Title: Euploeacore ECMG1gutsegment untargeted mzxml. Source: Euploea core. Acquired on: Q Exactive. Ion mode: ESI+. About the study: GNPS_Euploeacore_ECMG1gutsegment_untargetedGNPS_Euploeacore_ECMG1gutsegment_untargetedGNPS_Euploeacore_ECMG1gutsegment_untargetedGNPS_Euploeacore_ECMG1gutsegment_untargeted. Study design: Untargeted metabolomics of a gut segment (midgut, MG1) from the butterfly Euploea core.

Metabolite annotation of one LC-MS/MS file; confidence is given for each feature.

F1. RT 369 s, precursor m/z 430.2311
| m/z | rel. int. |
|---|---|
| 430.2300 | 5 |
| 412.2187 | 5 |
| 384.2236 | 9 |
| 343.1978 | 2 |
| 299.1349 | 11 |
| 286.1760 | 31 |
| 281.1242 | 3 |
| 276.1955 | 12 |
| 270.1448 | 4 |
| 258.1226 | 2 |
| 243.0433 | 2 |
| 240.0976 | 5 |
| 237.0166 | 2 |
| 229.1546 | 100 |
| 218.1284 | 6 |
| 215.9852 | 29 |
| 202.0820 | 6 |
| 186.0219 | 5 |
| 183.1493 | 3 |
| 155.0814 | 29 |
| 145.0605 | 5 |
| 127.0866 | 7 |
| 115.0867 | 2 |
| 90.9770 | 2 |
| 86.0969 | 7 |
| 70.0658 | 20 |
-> Fragments: 384.2236 C17H30N5O5+, 299.1349 C12H19N4O5+, 286.1760 C13H24N3O4+, 229.1546 C11H21N2O3+, 155.0814 C7H11N2O2+, 70.0658 C4H8N+. Ion C18H32N5O7+, likely [M+H]+ of C18H31N5O7; structure open. Class: Polypeptides. (p = 0.97)

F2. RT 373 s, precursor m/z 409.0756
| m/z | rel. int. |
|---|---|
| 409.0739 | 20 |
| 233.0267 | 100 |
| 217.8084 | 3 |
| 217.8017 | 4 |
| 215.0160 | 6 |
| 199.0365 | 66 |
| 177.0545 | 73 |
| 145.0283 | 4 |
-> Assigned ions: 233.0267 C6H10NaO8+, 199.0365 C10H8NaO3+, 177.0545 C10H9O3+. [M+Na]+ of C16H18O11: O-Feruloylgalactaric acid, COc1cc(C=CC(=O)OC(C(=O)O)C(O)C(O)C(O)C(=O)O)ccc1O, or an isomer much like it. Class: Organooxygen compounds. (p = 0.95).
Chance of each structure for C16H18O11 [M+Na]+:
O-Feruloylgalactaric acid, COc1cc(C=CC(=O)OC(C(=O)O)C(O)C(O)C(O)C(=O)O)ccc1O 41%
not listed 59%

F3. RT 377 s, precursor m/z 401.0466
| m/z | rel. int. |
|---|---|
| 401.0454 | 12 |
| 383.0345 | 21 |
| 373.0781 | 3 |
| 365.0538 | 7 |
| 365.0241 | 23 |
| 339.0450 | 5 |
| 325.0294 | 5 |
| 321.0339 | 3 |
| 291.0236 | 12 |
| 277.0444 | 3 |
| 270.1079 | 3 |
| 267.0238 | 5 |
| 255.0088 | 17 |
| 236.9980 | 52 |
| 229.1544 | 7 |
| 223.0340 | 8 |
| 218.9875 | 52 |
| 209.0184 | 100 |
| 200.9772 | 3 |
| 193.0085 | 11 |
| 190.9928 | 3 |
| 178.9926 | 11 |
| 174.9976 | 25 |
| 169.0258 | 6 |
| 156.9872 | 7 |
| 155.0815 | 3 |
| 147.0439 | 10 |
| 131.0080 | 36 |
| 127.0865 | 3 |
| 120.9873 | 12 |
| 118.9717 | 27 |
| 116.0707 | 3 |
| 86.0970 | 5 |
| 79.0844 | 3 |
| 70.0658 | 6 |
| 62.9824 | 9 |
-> Unknown.

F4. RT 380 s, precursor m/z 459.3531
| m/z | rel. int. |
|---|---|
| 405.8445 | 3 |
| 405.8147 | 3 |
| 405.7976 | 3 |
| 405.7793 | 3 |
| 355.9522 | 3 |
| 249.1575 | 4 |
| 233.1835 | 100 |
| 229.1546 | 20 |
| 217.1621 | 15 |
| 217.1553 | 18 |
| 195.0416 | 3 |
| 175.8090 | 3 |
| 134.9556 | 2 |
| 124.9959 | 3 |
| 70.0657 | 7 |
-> Unknown.

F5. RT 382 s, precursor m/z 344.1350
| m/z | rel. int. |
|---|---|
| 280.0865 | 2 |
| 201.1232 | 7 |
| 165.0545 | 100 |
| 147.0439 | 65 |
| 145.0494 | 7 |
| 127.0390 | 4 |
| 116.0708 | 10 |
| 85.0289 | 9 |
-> Peaks explained: 165.0545 C9H9O3+, 147.0439 C9H7O2+, 145.0494 C6H9O4+, 85.0289 C4H5O2+. Ion formula C15H22NO8+; adduct and structure open. Class: Organooxygen compounds. (p = 1.00)
